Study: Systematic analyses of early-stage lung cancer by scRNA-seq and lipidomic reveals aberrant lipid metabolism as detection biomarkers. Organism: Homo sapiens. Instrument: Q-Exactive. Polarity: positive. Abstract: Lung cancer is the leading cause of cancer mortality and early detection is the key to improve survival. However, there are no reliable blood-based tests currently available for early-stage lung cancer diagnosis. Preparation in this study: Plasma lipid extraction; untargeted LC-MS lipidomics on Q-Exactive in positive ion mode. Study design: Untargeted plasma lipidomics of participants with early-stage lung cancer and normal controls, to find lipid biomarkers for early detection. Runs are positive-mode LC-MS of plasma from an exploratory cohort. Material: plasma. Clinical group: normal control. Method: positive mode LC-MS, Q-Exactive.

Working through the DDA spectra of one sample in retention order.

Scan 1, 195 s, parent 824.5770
89.0605 : 1.000 "C4H9O2+"
133.0863 : 0.393 "C6H13O3+"
59.0611 : 0.283
87.0446 : 0.280 "C4H7O2+"
71.0861 : 0.273 "C5H11+"
807.5496 : 0.262 "C42H79O14+ (loss of NH3)"
85.1019 : 0.129 "C6H13+"
121.0656 : 0.125 "C8H9O+"
261.2210 : 0.116 "C18H29O+"
305.2493 : 0.097 "C20H33O2+"
103.0394 : 0.086 "C4H7O3+"
177.1116 : 0.074
165.0910 : 0.070 "C10H13O2+"
173.0959 : 0.063 "C12H13O+"
104.1075 : 0.063
329.1458 : 0.061 "C12H25O10+"
93.0761 : 0.061
73.0293 : 0.060 "C3H5O2+"
256.0337 : 0.059
131.0705 : 0.052 "C6H11O3+"
Annotation?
Ion C42H82NO14+, likely [M+NH4]+ of C42H78O14; structure open. Confidence 0.92.
Structure candidates for C42H78O14 [M+NH4]+, most likely first: CCCCCCCCCCc1ccc(OCCOCCOCCOCCOCCOCCOCCOCCOCCOCCOCCOCCOCCO)cc1 (in silico), p=0.13; not listed, p=0.87

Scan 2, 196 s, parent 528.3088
387.2905 : 1.000 "C25H39O3+"
59.0614 : 0.712
71.0864 : 0.434 "C5H11+"
85.1020 : 0.366 "C6H13+"
57.0708 : 0.351 "C4H9+"
311.2586 : 0.226 "C19H35O3+"
67.0552 : 0.209 "C5H7+"
129.0554 : 0.200 "C6H9O3+"
101.0603 : 0.198 "C5H9O2+"
111.0447 : 0.195 "C6H7O2+"
93.0704 : 0.194 "C7H9+"
88.1128 : 0.175 "C5H14N+"
91.0550 : 0.168 "C7H7+"
388.2947 : 0.165
511.4756 : 0.151
95.0864 : 0.147 "C7H11+"
119.0866 : 0.139 "C9H11+"
147.0658 : 0.133 "C6H11O4+"
81.0705 : 0.115 "C6H9+"
79.0549 : 0.104 "C6H7+"
105.0705 : 0.097 "C8H9+"
91.9317 : 0.094
329.2682 : 0.079 "C19H37O4+"
89.0605 : 0.074
107.0864 : 0.072 "C8H11+"
147.0810 : 0.045 "C10H11O+"
469.1518 : 0.044
131.0859 : 0.042 "C10H11+"
What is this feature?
Level 3: LPE 22:5 | C27H46NO7P | [M+H]+.

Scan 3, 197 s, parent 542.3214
104.1077 : 1.000 "C5H14NO+"
542.3235 : 0.557 "C26H50NNaO7P+ (precursor)"
483.2499 : 0.485 "C23H41NaO7P+ (loss of C3H9N)"
146.9822 : 0.261 "C2H5NaO4P+"
86.0972 : 0.205 "C5H12N+"
484.2534 : 0.072
337.2740 : 0.071
59.0613 : 0.052
81.0706 : 0.036
105.1111 : 0.032
Best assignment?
Ion formula C26H50NNaO7P+; adduct and structure open. Confidence 0.99.

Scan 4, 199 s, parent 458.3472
441.3224 : 1.000 "C25H45O6+ (loss of NH3)"
89.0605 : 0.843
315.1811 : 0.831 "C16H27O6+"
121.0653 : 0.789 "C8H9O+"
71.0864 : 0.497 "C5H11+"
133.0864 : 0.423
165.0914 : 0.392 "C10H13O2+"
59.0613 : 0.345
442.3253 : 0.260
57.0709 : 0.199 "C4H9+"
247.2060 : 0.188 "C17H27O+"
458.3512 : 0.133 "C25H48NO6+ (precursor)"
316.1841 : 0.131
209.1177 : 0.131 "C12H17O3+"
291.2318 : 0.128
93.0704 : 0.116 "C7H9+"
91.9327 : 0.083
177.1124 : 0.074
88.1127 : 0.069
147.0807 : 0.068 "C10H11O+"
84.9119 : 0.058
86.9093 : 0.056
91.0550 : 0.034
129.0553 : 0.031
111.0447 : 0.030
Annotation?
Ion formula C25H48NO6+; adduct and structure open. Confidence 1.00.

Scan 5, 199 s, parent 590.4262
89.0605 : 1.000
573.4015 : 0.701 "C31H57O9+ (loss of NH3)"
590.4277 : 0.605 "C31H60NO9+ (precursor)"
133.0864 : 0.556
71.0864 : 0.441 "C5H11+"
121.0653 : 0.312 "C8H9O+"
291.2327 : 0.273 "C19H31O2+"
85.1020 : 0.242 "C6H13+"
247.2062 : 0.212 "C17H27O+"
177.1128 : 0.182
574.4045 : 0.176
57.0709 : 0.164 "C4H9+"
165.0912 : 0.154 "C10H13O2+"
87.0449 : 0.131 "C4H7O2+"
447.2600 : 0.128 "C22H39O9+"
147.0808 : 0.106 "C10H11O+"
335.2579 : 0.070
149.0966 : 0.066 "C10H13O+"
221.1380 : 0.057
131.0710 : 0.052 "C6H11O3+"
104.1075 : 0.050
292.2368 : 0.044
93.0703 : 0.043 "C7H9+"
209.1179 : 0.041 "C12H17O3+"
163.1123 : 0.041 "C11H15O+"
91.0548 : 0.038
184.0744 : 0.036
91.9327 : 0.035
What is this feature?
Ion formula C31H60NO9+; adduct and structure open. Confidence 0.90.

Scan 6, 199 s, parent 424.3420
85.0292 : 1.000 "C4H5O2+"
424.3432 : 0.652 "C25H46NO4+ (precursor)"
88.1129 : 0.158 "C5H14N+"
60.0817 : 0.120 "C3H10N+"
69.0708 : 0.077 "C5H9+"
83.0865 : 0.051 "C6H11+"
144.1023 : 0.031
81.0708 : 0.030
Best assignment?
Ion formula C25H46NO4+; adduct and structure open. Confidence 1.00.

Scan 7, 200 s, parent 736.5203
89.0604 : 1.000 "C4H9O2+"
736.5236 : 0.664 "C38H74NO12+ (precursor)"
133.0862 : 0.536 "C6H13O3+"
261.2229 : 0.333 "C18H29O+"
719.4931 : 0.291 "C38H71O12+ (loss of NH3)"
59.0615 : 0.283
71.0865 : 0.283 "C5H11+"
85.1018 : 0.242 "C6H13+"
91.9317 : 0.225
305.2475 : 0.216 "C20H33O2+"
87.0446 : 0.198 "C4H7O2+"
57.0707 : 0.187 "C4H9+"
121.0654 : 0.167 "C8H9O+"
177.1123 : 0.089 "C8H17O4+"
147.0805 : 0.080 "C10H11O+"
720.4918 : 0.059 "C37H70NO12+ (loss of CH4)"
542.3197 : 0.056 "C24H48NO12+"
165.0912 : 0.056 "C10H13O2+"
461.9488 : 0.052
73.0288 : 0.051 "C3H5O2+"
103.0399 : 0.049 "C4H7O3+"
73.0652 : 0.045 "C4H9O+"
440.0894 : 0.044
155.1667 : 0.044
515.9338 : 0.041
462.0273 : 0.041
486.5032 : 0.041 "C34H64N+"
113.1182 : 0.040
Identity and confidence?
Ion C38H74NO12+, likely [M+NH4]+ of C38H70O12; structure open. Class: Phenol ethers. Confidence 0.93.
Structure candidates for C38H70O12 [M+NH4]+, most likely first: CCCCCCCCCCc1ccc(OCCOCCOCCOCCOCCOCCOCCOCCOCCOCCOCCO)cc1 (in silico), p=0.16; not listed, p=0.84

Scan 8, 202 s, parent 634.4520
89.0605 : 1.000 "C4H9O2+"
133.0864 : 0.506 "C6H13O3+"
634.4531 : 0.495 "C33H64NO10+ (precursor)"
617.4277 : 0.447 "C33H61O10+ (loss of NH3)"
71.0864 : 0.302 "C5H11+"
102.1284 : 0.258
291.2328 : 0.253 "C19H31O2+"
121.0653 : 0.252 "C8H9O+"
247.2057 : 0.208 "C17H27O+"
85.1020 : 0.200 "C6H13+"
177.1126 : 0.175 "C8H17O4+"
147.0809 : 0.146 "C10H11O+"
87.0449 : 0.144 "C4H7O2+"
165.0914 : 0.130 "C10H13O2+"
57.0709 : 0.124 "C4H9+"
618.4329 : 0.113
491.2881 : 0.072 "C24H43O10+"
91.0549 : 0.069 "C7H7+"
131.0707 : 0.062 "C6H11O3+"
149.0966 : 0.055 "C10H13O+"
104.1075 : 0.055
335.2589 : 0.054 "C21H35O3+"
184.0739 : 0.047
135.0810 : 0.046 "C9H11O+"
59.0611 : 0.046
221.1391 : 0.045 "C10H21O5+"
93.0705 : 0.040 "C7H9+"
119.0859 : 0.039
Annotation?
Ion formula C33H64NO10+; adduct and structure open. Confidence 1.00.

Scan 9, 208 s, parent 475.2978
251.0472 : 1.000 "C12H12O4P+"
363.1726 : 0.778 "C20H28O4P+"
307.1100 : 0.653 "C16H20O4P+"
419.2356 : 0.433 "C24H36O4P+ (loss of C4H8)"
57.0708 : 0.172 "C4H9+"
364.1763 : 0.138
209.1514 : 0.135
420.2391 : 0.106
475.3008 : 0.100 "C28H44O4P+ (precursor)"
252.0503 : 0.084
59.0613 : 0.082
308.1140 : 0.073
363.2707 : 0.062
321.2776 : 0.046
140.1075 : 0.036
Annotation?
Ion C28H44O4P+, likely [M+H]+ of C28H43O4P; structure open. Confidence 0.93.
Structure candidates for C28H43O4P [M+H]+, most likely first: bis(2,4-ditert-butylphenyl) hydrogen phosphate, CC(C)(C)c1ccc(OP(=O)(O)Oc2ccc(C(C)(C)C)cc2C(C)(C)C)c(C(C)(C)C)c1, p=0.49; bis(3,5-ditert-butylphenyl) hydrogen phosphate, CC(C)(C)c1cc(OP(=O)(O)Oc2cc(C(C)(C)C)cc(C(C)(C)C)c2)cc(C(C)(C)C)c1, p=0.04; CC(C)(C)CC(C)(C)c1ccc(OP(=O)(O)Oc2ccc(C(C)(C)CC(C)(C)C)cc2)cc1, p=0.04; bis(2,6-ditert-butylphenyl) hydrogen phosphate, CC(C)(C)c1cccc(C(C)(C)C)c1OP(=O)(O)Oc1c(C(C)(C)C)cccc1C(C)(C)C, p=0.03; not listed, p=0.40

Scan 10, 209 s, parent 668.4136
281.1673 : 1.000 "C17H26ClO+"
89.0605 : 0.815 "C4H9O2+"
133.0863 : 0.421 "C6H13O3+"
668.4153 : 0.411 "C33H63ClNO10+ (precursor)"
651.3884 : 0.385 "C33H60ClO10+ (loss of NH3)"
325.1935 : 0.262 "C19H30ClO2+"
71.0864 : 0.173 "C5H11+"
169.0417 : 0.155 "C9H10ClO+"
177.1124 : 0.136 "C8H17O4+"
85.1020 : 0.131 "C6H13+"
282.1713 : 0.125
369.2196 : 0.118
652.3923 : 0.112
155.0263 : 0.097 "C8H8ClO+"
87.0448 : 0.075 "C4H7O2+"
57.0708 : 0.070 "C4H9+"
197.0734 : 0.061 "C11H14ClO+"
183.0573 : 0.058 "C10H12ClO+"
141.0102 : 0.049
59.0612 : 0.044
221.1392 : 0.041 "C10H21O5+"
607.3630 : 0.034
73.0657 : 0.031
What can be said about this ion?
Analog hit: Nonoxynol-9 | CCCCCCCCCc1ccc(OCCOCCOCCOCCOCCOCCOCCOCCOCCO)cc1 | [M+NH4]+ | delta +33.9610 | +Cl -H. So [M+NH4]+ of C33H59ClO10. The formula is firmer than the structure.

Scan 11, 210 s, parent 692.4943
89.0605 : 1.000 "C4H9O2+"
133.0864 : 0.489 "C6H13O3+"
692.4953 : 0.484 "C36H70NO11+ (precursor)"
675.4678 : 0.294 "C36H67O11+ (loss of NH3)"
71.0864 : 0.275 "C5H11+"
59.0613 : 0.237
85.1020 : 0.234 "C6H13+"
261.2218 : 0.218 "C18H29O+"
121.0652 : 0.216 "C8H9O+"
305.2477 : 0.205 "C20H33O2+"
177.1127 : 0.192 "C8H17O4+"
87.0449 : 0.170 "C4H7O2+"
132.1390 : 0.160
57.0708 : 0.150 "C4H9+"
116.1441 : 0.137
165.0914 : 0.097 "C10H13O2+"
147.0811 : 0.093 "C10H11O+"
131.0706 : 0.069 "C6H11O3+"
349.2741 : 0.066 "C22H37O3+"
676.4707 : 0.063
91.9308 : 0.042
91.0548 : 0.042 "C7H7+"
118.1229 : 0.038
135.0806 : 0.035
102.1283 : 0.034
149.0969 : 0.033
675.2826 : 0.031
Which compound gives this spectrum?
Ion formula C36H70NO11+; adduct and structure open. Class: Phenol ethers. Confidence 0.98.

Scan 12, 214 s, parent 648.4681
89.0605 : 1.000
648.4695 : 0.646 "C34H66NO10+ (precursor)"
133.0864 : 0.620
631.4448 : 0.466 "C34H63O10+ (loss of NH3)"
88.1129 : 0.381
85.1019 : 0.364 "C6H13+"
71.0864 : 0.343 "C5H11+"
121.0653 : 0.232 "C8H9O+"
261.2218 : 0.210 "C18H29O+"
57.0709 : 0.202 "C4H9+"
59.0613 : 0.175
87.0449 : 0.162 "C4H7O2+"
177.1129 : 0.155
632.4413 : 0.138 "C33H62NO10+ (loss of CH4)"
305.2478 : 0.136 "C20H33O2+"
165.0913 : 0.128 "C10H13O2+"
147.0806 : 0.104 "C10H11O+"
149.0961 : 0.100 "C10H13O+"
163.1123 : 0.075 "C11H15O+"
93.0705 : 0.073 "C7H9+"
103.0396 : 0.071 "C4H7O3+"
104.1074 : 0.042
91.9283 : 0.040
491.2871 : 0.039
349.2740 : 0.039
135.0803 : 0.038
91.9336 : 0.038
131.0703 : 0.036
What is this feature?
Ion formula C34H66NO10+; adduct and structure open. Confidence 1.00.

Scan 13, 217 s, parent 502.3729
89.0605 : 1.000
86.0972 : 0.959
485.3482 : 0.815 "C27H49O7+ (loss of NH3)"
121.0653 : 0.600 "C8H9O+"
133.0863 : 0.468
359.2066 : 0.452 "C18H31O7+"
71.0864 : 0.435 "C5H11+"
165.0914 : 0.341 "C10H13O2+"
163.0158 : 0.286
125.0002 : 0.243
291.2327 : 0.233
486.3507 : 0.227
85.1020 : 0.227 "C6H13+"
247.2062 : 0.226 "C17H27O+"
59.0613 : 0.172
57.0708 : 0.150 "C4H9+"
147.0807 : 0.149 "C10H11O+"
177.1123 : 0.142
71.0739 : 0.134
443.2582 : 0.131
81.0708 : 0.130 "C6H9+"
93.0707 : 0.122 "C7H9+"
67.0552 : 0.104 "C5H7+"
184.0740 : 0.104
95.0861 : 0.078 "C7H11+"
91.0545 : 0.073 "C7H7+"
209.1166 : 0.071
69.0704 : 0.066 "C5H9+"
Identity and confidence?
Ion formula C27H52NO7+; adduct and structure open. Confidence 0.92.

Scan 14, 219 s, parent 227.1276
121.0653 : 1.000 "C8H9O+"
84.9605 : 0.590
93.0706 : 0.325 "C7H9+"
89.0604 : 0.243 "C4H9O2+"
186.0583 : 0.156
165.0911 : 0.139 "C10H13O2+ (loss of C2H6O2)"
143.9974 : 0.136
184.0994 : 0.122
95.0863 : 0.106 "C7H11+"
102.9709 : 0.106
91.0549 : 0.100 "C7H7+"
95.0498 : 0.080 "C6H7O+"
125.9867 : 0.073
122.0686 : 0.065
109.1017 : 0.059 "C8H13+"
103.0546 : 0.056 "C8H7+"
90.9772 : 0.055
102.1283 : 0.045
105.0453 : 0.040
67.0550 : 0.039
91.9285 : 0.031
Which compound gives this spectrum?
Ion formula C12H19O4+; adduct and structure open. Possibly formed in the source. Confidence 0.98.

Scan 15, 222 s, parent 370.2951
227.1282 : 1.000 "C12H19O4+"
121.0653 : 0.524 "C8H9O+"
71.0864 : 0.381 "C5H11+"
165.0914 : 0.304 "C10H13O2+"
85.1020 : 0.234 "C6H13+"
89.0605 : 0.233
57.0709 : 0.114 "C4H9+"
133.0864 : 0.100
93.0706 : 0.080 "C7H9+"
228.1316 : 0.075
139.0757 : 0.041 "C8H11O2+"
353.2688 : 0.033
95.0499 : 0.031
What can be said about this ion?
Ion C21H40NO4+, likely [M+NH4]+ of C21H36O4; structure open. Confidence 0.97.
Structure candidates for C21H36O4 [M+NH4]+, most likely first: CCCCCCC(C)(C)c1ccc(OCCOCCOCCO)cc1, p=0.29; not listed, p=0.71

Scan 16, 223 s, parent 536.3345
281.1673 : 1.000 "C18H21N2O+"
519.3098 : 0.929 "C24H39N8O5+ (loss of NH3)"
89.0605 : 0.811
133.0863 : 0.437
325.1937 : 0.273
59.0613 : 0.266 "C2H7N2+"
71.0864 : 0.219 "C5H11+"
104.1077 : 0.218 "C5H14NO+"
520.3132 : 0.210
155.0262 : 0.169
85.1020 : 0.148 "C6H13+"
169.0416 : 0.132
282.1698 : 0.127
102.1283 : 0.117 "C6H16N+"
177.1126 : 0.115
369.2207 : 0.110
88.1127 : 0.096 "C5H14N+"
57.0708 : 0.095 "C4H9+"
86.0972 : 0.078 "C5H12N+"
197.0728 : 0.063 "C12H9N2O+"
119.0862 : 0.041 "C9H11+"
91.9302 : 0.035
Identity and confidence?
Level 4: C24H42N9O5+.

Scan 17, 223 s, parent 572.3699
184.0739 : 1.000 "C5H15NO4P+"
86.0973 : 0.170 "C5H12N+"
572.3721 : 0.113 "C30H55NO7P+ (precursor)"
125.0003 : 0.097 "C2H6O4P+"
88.1129 : 0.073 "C5H14N+"
104.1077 : 0.045 "C5H14NO+"
59.0614 : 0.042
185.0772 : 0.033
60.0816 : 0.031
What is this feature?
Lipid: LPC 22:4 (C30H54NO7P, [M+H]+).

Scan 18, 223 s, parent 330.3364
330.3372 : 1.000 "C20H44NO2+ (precursor)"
88.0764 : 0.103
106.0868 : 0.077
312.3261 : 0.051 "C20H42NO+ (loss of H2O)"
70.0660 : 0.050
57.0707 : 0.037 "C4H9+"
102.0919 : 0.027
71.0863 : 0.026 "C5H11+"
91.9288 : 0.022
59.0612 : 0.013
235.1492 : 0.007
85.1015 : 0.007 "C6H13+"
259.1020 : 0.006
112.1335 : 0.005
What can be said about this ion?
Ion formula C20H44NO2+; adduct and structure open. Confidence 1.00.

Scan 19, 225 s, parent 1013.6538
104.1076 : 1.000 "C5H14NO+"
518.3229 : 0.681
459.2489 : 0.672
1013.6559 : 0.475 "C48H100N2NaO14P2+ (precursor)"
146.9821 : 0.233
86.0972 : 0.191 "C5H12N+"
313.2743 : 0.121
519.3259 : 0.107
460.2523 : 0.090
105.1108 : 0.035
Which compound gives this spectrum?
Ion formula C48H100N2NaO14P2+; adduct and structure open. Confidence 0.99.

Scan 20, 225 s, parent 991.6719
184.0737 : 1.000 "C5H15NO4P+"
104.1076 : 0.662 "C5H14NO+"
496.3410 : 0.379 "C24H51NO7P+"
991.6738 : 0.304 "C48H101N2O14P2+ (precursor)"
86.0972 : 0.196 "C5H12N+"
125.0002 : 0.091
478.3301 : 0.063
497.3438 : 0.056
185.0773 : 0.031
What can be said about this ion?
Ion formula C48H101N2O14P2+; adduct and structure open. Confidence 0.98.

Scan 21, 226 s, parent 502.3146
133.1016 : 1.000 "C10H13+"
149.0964 : 0.303 "C10H13O+"
189.1127 : 0.156 "C9H17O4+"
171.1017 : 0.143 "C9H15O3+"
91.0550 : 0.114 "C7H7+"
85.0656 : 0.109 "C5H9O+"
111.0809 : 0.098 "C7H11O+"
153.0913 : 0.088 "C9H13O2+"
485.2906 : 0.070 "C29H41O6+ (loss of NH3)"
127.0758 : 0.063 "C7H11O2+"
147.0805 : 0.062 "C10H11O+"
337.2021 : 0.060 "C19H29O5+"
134.1052 : 0.057
81.0706 : 0.052 "C6H9+"
57.0708 : 0.052 "C4H9+"
104.1077 : 0.051
69.0707 : 0.049 "C5H9+"
86.0973 : 0.045
109.0654 : 0.044 "C7H9O+"
59.0613 : 0.038
93.0706 : 0.038
85.0292 : 0.036
69.0342 : 0.032
79.0551 : 0.032
89.0604 : 0.030
Annotation?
Ion formula C29H44NO6+; adduct and structure open. Confidence 1.00.

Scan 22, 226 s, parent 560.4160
89.0605 : 1.000
543.3901 : 0.698 "C30H55O8+ (loss of NH3)"
133.0864 : 0.549
560.4139 : 0.371 "C30H58NO8+ (precursor)"
59.0613 : 0.368
121.0652 : 0.358 "C8H9O+"
71.0863 : 0.343 "C5H11+"
85.1020 : 0.281 "C6H13+"
305.2490 : 0.276 "C20H33O2+"
403.2317 : 0.265
147.0808 : 0.231 "C10H11O+"
57.0708 : 0.199 "C4H9+"
261.2224 : 0.191 "C18H29O+"
177.1124 : 0.157
544.3934 : 0.152
165.0914 : 0.147 "C10H13O2+"
104.1074 : 0.138
198.0893 : 0.118
91.9313 : 0.116
86.0969 : 0.100
103.0395 : 0.090 "C4H7O3+"
209.1175 : 0.089 "C12H17O3+"
349.2753 : 0.052
93.0702 : 0.050 "C7H9+"
74.0972 : 0.046
91.0547 : 0.041 "C7H7+"
87.0449 : 0.040 "C4H7O2+"
163.1120 : 0.038
What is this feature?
Ion C30H58NO8+, likely [M+NH4]+ of C30H54O8; structure open. Confidence 0.99.
